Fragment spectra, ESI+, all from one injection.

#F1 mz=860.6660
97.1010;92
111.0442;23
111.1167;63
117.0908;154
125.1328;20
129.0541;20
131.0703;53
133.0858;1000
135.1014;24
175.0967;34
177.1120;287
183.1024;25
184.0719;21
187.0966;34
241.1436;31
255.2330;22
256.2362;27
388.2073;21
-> C44H94NO14+; most likely C44H90O14 as [M+NH4]+. No structure assigned. Likely class: Organooxygen compounds. Confidence 0.92. It comes off at 1800 s.
Peak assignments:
- 97.1010 = C7H13+
- 111.1167 = C8H15+
- 117.0908 = C6H13O2+
- 131.0703 = C6H11O3+
- 133.0858 = C6H13O3+
- 177.1120 = C8H17O4+
Chance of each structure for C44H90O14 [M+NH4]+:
- 0.53 CCCCCCCCCCCCCCCCCCOCCOCCOCCOCCOCCOCCOCCOCCOCCOCCOCCOCCOCCO
- 0.47 other

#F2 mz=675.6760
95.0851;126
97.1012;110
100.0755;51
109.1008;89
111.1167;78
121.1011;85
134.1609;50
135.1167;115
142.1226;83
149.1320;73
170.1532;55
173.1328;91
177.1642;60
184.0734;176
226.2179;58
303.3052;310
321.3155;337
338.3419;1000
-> The ion is C44H87N2O2+. Confidence 0.98. It comes off at 2197 s.
Peak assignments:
- 95.0851 = C7H11+
- 97.1012 = C7H13+
- 100.0755 = C5H10NO+
- 109.1008 = C8H13+
- 111.1167 = C8H15+
- 121.1011 = C9H13+
- 135.1167 = C10H15+
- 142.1226 = C8H16NO+
- 149.1320 = C11H17+
- 170.1532 = C10H20NO+
- 173.1328 = C13H17+
- 177.1642 = C13H21+
- 303.3052 = C22H39+
- 321.3155 = C22H41O+
- 338.3419 = C22H44NO+

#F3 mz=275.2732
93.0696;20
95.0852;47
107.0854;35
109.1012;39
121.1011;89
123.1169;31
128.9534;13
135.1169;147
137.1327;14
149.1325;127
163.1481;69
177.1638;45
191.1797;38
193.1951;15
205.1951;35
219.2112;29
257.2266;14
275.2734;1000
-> The ion is C20H35+. Likely class: Unsaturated hydrocarbons. Confidence 1.00. It comes off at 1779 s.
Peak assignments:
- 93.0696 = C7H9+ loss of C13H26
- 95.0852 = C7H11+ loss of C13H24
- 107.0854 = C8H11+ loss of C12H24
- 109.1012 = C8H13+ loss of C12H22
- 121.1011 = C9H13+ loss of C11H22
- 123.1169 = C9H15+ loss of C11H20
- 135.1169 = C10H15+ loss of C10H20
- 137.1327 = C10H17+ loss of C10H18
- 149.1325 = C11H17+ loss of C9H18
- 163.1481 = C12H19+ loss of C8H16
- 177.1638 = C13H21+ loss of C7H14
- 191.1797 = C14H23+ loss of C6H12
- 193.1951 = C14H25+ loss of C6H10
- 205.1951 = C15H25+ loss of C5H10
- 219.2112 = C16H27+ loss of C4H8
- 275.2734 = C20H35+ precursor

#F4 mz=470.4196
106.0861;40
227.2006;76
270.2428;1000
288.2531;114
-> The ion is C28H56NO4+. Confidence 1.00. It comes off at 2211 s.
Peak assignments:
- 106.0861 = C4H12NO2+
- 227.2006 = C14H27O2+
- 270.2428 = C16H32NO2+
- 288.2531 = C16H34NO3+ loss of C12H22O

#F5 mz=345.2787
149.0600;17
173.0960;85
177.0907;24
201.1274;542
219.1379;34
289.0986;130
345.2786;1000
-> The ion is C23H37O2+. Confidence 0.97. It comes off at 1759 s.
Peak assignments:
- 173.0960 = C12H13O+ loss of C11H24O
- 177.0907 = C11H13O2+ loss of C12H24
- 201.1274 = C14H17O+ loss of C9H20O
- 219.1379 = C14H19O2+ loss of C9H18
- 345.2786 = C23H37O2+ precursor

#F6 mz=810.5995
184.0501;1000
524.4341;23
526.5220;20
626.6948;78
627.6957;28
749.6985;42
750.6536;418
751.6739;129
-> The ion is C46H85NO8P+. Confidence 0.97. It comes off at 3484 s.

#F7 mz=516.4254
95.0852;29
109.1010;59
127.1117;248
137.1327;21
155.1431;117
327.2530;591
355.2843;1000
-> C29H58NO6+; most likely C29H54O6 as [M+NH4]+. No structure assigned. Likely class: Glycerolipids. Confidence 0.99. It comes off at 2931 s.
Peak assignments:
- 109.1010 = C8H13+
- 127.1117 = C8H15O+
- 155.1431 = C10H19O+
- 327.2530 = C19H35O4+ loss of C10H23NO2
- 355.2843 = C21H39O4+ loss of C8H19NO2

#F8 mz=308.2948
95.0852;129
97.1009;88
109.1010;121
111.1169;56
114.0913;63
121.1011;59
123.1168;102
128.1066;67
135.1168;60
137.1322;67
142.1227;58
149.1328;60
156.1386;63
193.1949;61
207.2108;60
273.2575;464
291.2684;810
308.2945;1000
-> The ion is C20H38NO+. Confidence 0.99. It comes off at 1523 s.
Peak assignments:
- 95.0852 = C7H11+
- 97.1009 = C7H13+
- 109.1010 = C8H13+ loss of C12H25NO
- 111.1169 = C8H15+ loss of C12H23NO
- 114.0913 = C6H12NO+ loss of C14H26
- 121.1011 = C9H13+ loss of C11H25NO
- 123.1168 = C9H15+ loss of C11H23NO
- 128.1066 = C7H14NO+ loss of C13H24
- 135.1168 = C10H15+ loss of C10H23NO
- 137.1322 = C10H17+ loss of C10H21NO
- 142.1227 = C8H16NO+ loss of C12H22
- 149.1328 = C11H17+ loss of C9H21NO
- 156.1386 = C9H18NO+ loss of C11H20
- 193.1949 = C14H25+ loss of C6H13NO
- 207.2108 = C15H27+ loss of C5H11NO
- 273.2575 = C20H33+ loss of H2O + NH3
- 291.2684 = C20H35O+ loss of NH3
- 308.2945 = C20H38NO+ precursor

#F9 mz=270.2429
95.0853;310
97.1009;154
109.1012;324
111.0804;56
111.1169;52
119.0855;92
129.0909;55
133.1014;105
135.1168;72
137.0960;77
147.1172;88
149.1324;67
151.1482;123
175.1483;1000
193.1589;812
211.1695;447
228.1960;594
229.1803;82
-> The ion is C16H32NO2+. Confidence 0.99. It comes off at 1548 s.
Peak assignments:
- 95.0853 = C7H11+ loss of C9H21NO2
- 97.1009 = C7H13+ loss of C9H19NO2
- 109.1012 = C8H13+ loss of C8H19NO2
- 111.0804 = C7H11O+ loss of C9H21NO
- 111.1169 = C8H15+ loss of C8H17NO2
- 119.0855 = C9H11+ loss of C7H21NO2
- 129.0909 = C7H13O2+ loss of C9H19N
- 133.1014 = C10H13+ loss of C6H19NO2
- 135.1168 = C10H15+ loss of C6H17NO2
- 137.0960 = C9H13O+ loss of C7H19NO
- 147.1172 = C11H15+ loss of C5H17NO2
- 151.1482 = C11H19+ loss of C5H13NO2
- 175.1483 = C13H19+ loss of C3H13NO2
- 193.1589 = C13H21O+ loss of C3H11NO
- 211.1695 = C13H23O2+ loss of C3H9N
- 228.1960 = C13H26NO2+ loss of C3H6

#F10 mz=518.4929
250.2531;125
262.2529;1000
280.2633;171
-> C34H64NO2+; most likely C34H65NO3 as [M+H-H2O]+. No structure assigned. Confidence 0.98. It comes off at 3153 s.
Peak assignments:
- 250.2531 = C17H32N+
- 262.2529 = C18H32N+
- 280.2633 = C18H34NO+

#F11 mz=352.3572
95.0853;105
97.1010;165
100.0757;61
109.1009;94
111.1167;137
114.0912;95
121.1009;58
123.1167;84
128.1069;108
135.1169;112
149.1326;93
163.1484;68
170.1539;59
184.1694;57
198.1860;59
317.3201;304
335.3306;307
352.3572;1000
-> C23H46NO+; most likely C23H45NO as [M+H]+. No structure assigned. Likely class: Fatty Acyls. Confidence 0.97. It comes off at 2464 s.
Peak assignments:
- 95.0853 = C7H11+
- 97.1010 = C7H13+
- 100.0757 = C5H10NO+
- 109.1009 = C8H13+
- 111.1167 = C8H15+
- 114.0912 = C6H12NO+
- 121.1009 = C9H13+
- 123.1167 = C9H15+
- 128.1069 = C7H14NO+
- 135.1169 = C10H15+
- 149.1326 = C11H17+
- 163.1484 = C12H19+ loss of C11H27NO
- 170.1539 = C10H20NO+ loss of C13H26
- 184.1694 = C11H22NO+ loss of C12H24
- 198.1860 = C12H24NO+ loss of C11H22
- 317.3201 = C23H41+ loss of H2O + NH3
- 335.3306 = C23H43O+ loss of NH3
- 352.3572 = C23H46NO+ precursor

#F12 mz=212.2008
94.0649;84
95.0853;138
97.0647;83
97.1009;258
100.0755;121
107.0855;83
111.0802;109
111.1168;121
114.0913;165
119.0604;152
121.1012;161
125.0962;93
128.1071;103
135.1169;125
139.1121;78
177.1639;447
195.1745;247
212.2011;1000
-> The ion is C13H26NO+. Confidence 0.99. It comes off at 1421 s.
Peak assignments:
- 94.0649 = C6H8N+ loss of C7H18O
- 95.0853 = C7H11+ loss of C6H15NO
- 97.0647 = C6H9O+ loss of C7H17N
- 97.1009 = C7H13+ loss of C6H13NO
- 100.0755 = C5H10NO+ loss of C8H16
- 107.0855 = C8H11+ loss of C5H15NO
- 111.0802 = C7H11O+ loss of C6H15N
- 111.1168 = C8H15+ loss of C5H11NO
- 114.0913 = C6H12NO+ loss of C7H14
- 125.0962 = C8H13O+ loss of C5H13N
- 128.1071 = C7H14NO+ loss of C6H12
- 135.1169 = C10H15+ loss of C3H11NO
- 139.1121 = C9H15O+ loss of C4H11N
- 177.1639 = C13H21+ loss of H2O + NH3
- 195.1745 = C13H23O+ loss of NH3
- 212.2011 = C13H26NO+ precursor

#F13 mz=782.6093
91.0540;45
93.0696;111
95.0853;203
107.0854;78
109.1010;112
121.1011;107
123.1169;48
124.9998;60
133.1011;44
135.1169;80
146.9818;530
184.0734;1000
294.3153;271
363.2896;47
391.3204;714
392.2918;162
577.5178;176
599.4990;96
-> The ion is C45H85NO7P+. Likely class: Glycerophospholipids. Confidence 0.97. It comes off at 3758 s.
Peak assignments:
- 91.0540 = C7H7+
- 93.0696 = C7H9+
- 95.0853 = C7H11+
- 107.0854 = C8H11+
- 109.1010 = C8H13+
- 121.1011 = C9H13+
- 123.1169 = C9H15+
- 124.9998 = C2H6O4P+
- 133.1011 = C10H13+
- 135.1169 = C10H15+
- 184.0734 = C5H15NO4P+
- 294.3153 = C20H40N+
- 363.2896 = C23H39O3+
- 391.3204 = C25H43O3+
- 392.2918 = C20H43NO4P+
- 577.5178 = C37H69O4+

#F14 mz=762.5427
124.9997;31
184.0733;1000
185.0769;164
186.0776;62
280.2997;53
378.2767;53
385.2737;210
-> [M+H]+ of PC O-36:7, C44H76NO7P (rule-based lipid annotation). It comes off at 3374 s.
Peak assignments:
- 184.0733 = C5H15NO4P+
- 280.2997 = C19H38N+
- 378.2767 = C19H41NO4P+
- 385.2737 = C25H37O3+

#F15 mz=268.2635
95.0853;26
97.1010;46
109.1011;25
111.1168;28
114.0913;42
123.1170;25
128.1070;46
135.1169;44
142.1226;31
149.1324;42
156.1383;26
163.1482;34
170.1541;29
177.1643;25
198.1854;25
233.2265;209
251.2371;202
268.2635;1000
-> The ion is C17H34NO+. Likely class: Fatty Acyls. Confidence 0.98. It comes off at 2208 s.
Peak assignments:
- 95.0853 = C7H11+ loss of C10H23NO
- 97.1010 = C7H13+ loss of C10H21NO
- 109.1011 = C8H13+ loss of C9H21NO
- 111.1168 = C8H15+ loss of C9H19NO
- 114.0913 = C6H12NO+ loss of C11H22
- 123.1170 = C9H15+ loss of C8H19NO
- 128.1070 = C7H14NO+ loss of C10H20
- 135.1169 = C10H15+ loss of C7H19NO
- 142.1226 = C8H16NO+ loss of C9H18
- 156.1383 = C9H18NO+ loss of C8H16
- 170.1541 = C10H20NO+ loss of C7H14
- 198.1854 = C12H24NO+ loss of C5H10
- 233.2265 = C17H29+ loss of H2O + NH3
- 251.2371 = C17H31O+ loss of NH3
- 268.2635 = C17H34NO+ precursor

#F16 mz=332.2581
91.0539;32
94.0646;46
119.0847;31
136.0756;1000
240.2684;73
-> The ion is C21H34NO2+. Confidence 0.94. It comes off at 1527 s.
Peak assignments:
- 94.0646 = C6H8N+
- 136.0756 = C8H10NO+ loss of C13H24O
Chance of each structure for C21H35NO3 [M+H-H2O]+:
- 0.12 CCCCCCCCCCCCC(=O)NCC(O)c1ccc(O)cc1 (in silico)
- 0.88 other

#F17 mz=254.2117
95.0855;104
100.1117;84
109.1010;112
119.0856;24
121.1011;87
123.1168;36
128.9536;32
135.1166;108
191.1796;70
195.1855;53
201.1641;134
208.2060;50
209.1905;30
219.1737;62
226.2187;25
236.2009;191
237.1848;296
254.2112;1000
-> The ion is C15H28NO2+. Confidence 1.00. It comes off at 2007 s.
Peak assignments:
- 95.0855 = C7H11+ loss of C8H17NO2
- 109.1010 = C8H13+ loss of C7H15NO2
- 119.0856 = C9H11+ loss of C6H17NO2
- 121.1011 = C9H13+ loss of C6H15NO2
- 123.1168 = C9H15+ loss of C6H13NO2
- 135.1166 = C10H15+ loss of C5H13NO2
- 191.1796 = C14H23+ loss of CH5NO2
- 201.1641 = C15H21+ loss of 2 H2O + NH3
- 208.2060 = C14H26N+ loss of CH2O2
- 209.1905 = C14H25O+ loss of CH3NO
- 219.1737 = C15H23O+ loss of H2O + NH3
- 236.2009 = C15H26NO+ loss of H2O
- 237.1848 = C15H25O2+ loss of NH3
- 254.2112 = C15H28NO2+ precursor

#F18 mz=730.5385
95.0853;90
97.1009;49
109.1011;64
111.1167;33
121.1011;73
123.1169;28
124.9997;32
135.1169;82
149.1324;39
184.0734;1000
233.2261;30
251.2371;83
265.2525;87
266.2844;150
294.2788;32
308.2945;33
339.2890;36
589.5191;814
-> The ion is C40H77NO8P+. Likely class: Glycerophospholipids. Confidence 0.99. It comes off at 3300 s.
Peak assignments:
- 95.0853 = C7H11+
- 97.1009 = C7H13+
- 109.1011 = C8H13+
- 121.1011 = C9H13+
- 135.1169 = C10H15+
- 184.0734 = C5H15NO4P+
- 251.2371 = C17H31O+
- 265.2525 = C18H33O+
- 266.2844 = C18H36N+
- 589.5191 = C38H69O4+ loss of C2H8NO4P

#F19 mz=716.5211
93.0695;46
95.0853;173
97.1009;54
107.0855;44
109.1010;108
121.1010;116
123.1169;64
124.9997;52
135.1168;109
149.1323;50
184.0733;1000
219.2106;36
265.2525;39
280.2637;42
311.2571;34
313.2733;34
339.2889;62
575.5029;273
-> The ion is C39H75NO8P+. Likely class: Glycerophospholipids. Confidence 1.00. It comes off at 3255 s.
Peak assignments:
- 93.0695 = C7H9+
- 95.0853 = C7H11+
- 97.1009 = C7H13+
- 107.0855 = C8H11+
- 109.1010 = C8H13+
- 121.1010 = C9H13+
- 123.1169 = C9H15+
- 124.9997 = C2H6O4P+
- 135.1168 = C10H15+
- 149.1323 = C11H17+
- 184.0733 = C5H15NO4P+
- 280.2637 = C18H34NO+
- 339.2889 = C21H39O3+
- 575.5029 = C37H67O4+ loss of C2H8NO4P

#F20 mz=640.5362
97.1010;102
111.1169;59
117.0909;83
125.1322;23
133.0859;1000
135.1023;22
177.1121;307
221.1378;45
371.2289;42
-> C34H74NO9+; most likely C34H70O9 as [M+NH4]+. No structure assigned. Likely class: Organooxygen compounds. Confidence 0.96. It comes off at 1971 s.
Peak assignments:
- 97.1010 = C7H13+
- 111.1169 = C8H15+
- 117.0909 = C6H13O2+
- 371.2289 = C16H35O9+
Chance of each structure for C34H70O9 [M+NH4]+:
- 0.52 CCCCCCCCCCCCCCCCCCOCCOCCOCCOCCOCCOCCOCCOCCO
- 0.48 other

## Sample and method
Organism: Homo sapiens
MS platform: LTQ Orbitrap Velos
Study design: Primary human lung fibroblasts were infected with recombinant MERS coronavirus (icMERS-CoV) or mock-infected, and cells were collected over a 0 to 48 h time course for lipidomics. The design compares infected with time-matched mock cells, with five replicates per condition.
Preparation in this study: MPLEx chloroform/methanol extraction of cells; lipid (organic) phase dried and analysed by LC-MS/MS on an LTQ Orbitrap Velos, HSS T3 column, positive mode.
Run details: treatment: icMERS-CoV infection; material: primary lung fibroblasts; method: lipidomics LC-MS/MS, positive mode, HSS T3, LTQ Orbitrap Velos; time: 12 h
Project: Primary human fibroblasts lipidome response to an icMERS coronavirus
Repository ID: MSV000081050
